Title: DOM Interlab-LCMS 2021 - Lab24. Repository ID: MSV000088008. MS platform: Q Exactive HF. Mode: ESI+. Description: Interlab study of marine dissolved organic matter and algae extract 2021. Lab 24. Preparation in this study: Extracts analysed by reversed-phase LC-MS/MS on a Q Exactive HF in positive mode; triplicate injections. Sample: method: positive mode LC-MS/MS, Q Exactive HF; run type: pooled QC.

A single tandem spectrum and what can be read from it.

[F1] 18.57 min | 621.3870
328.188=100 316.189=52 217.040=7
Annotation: No annotation.
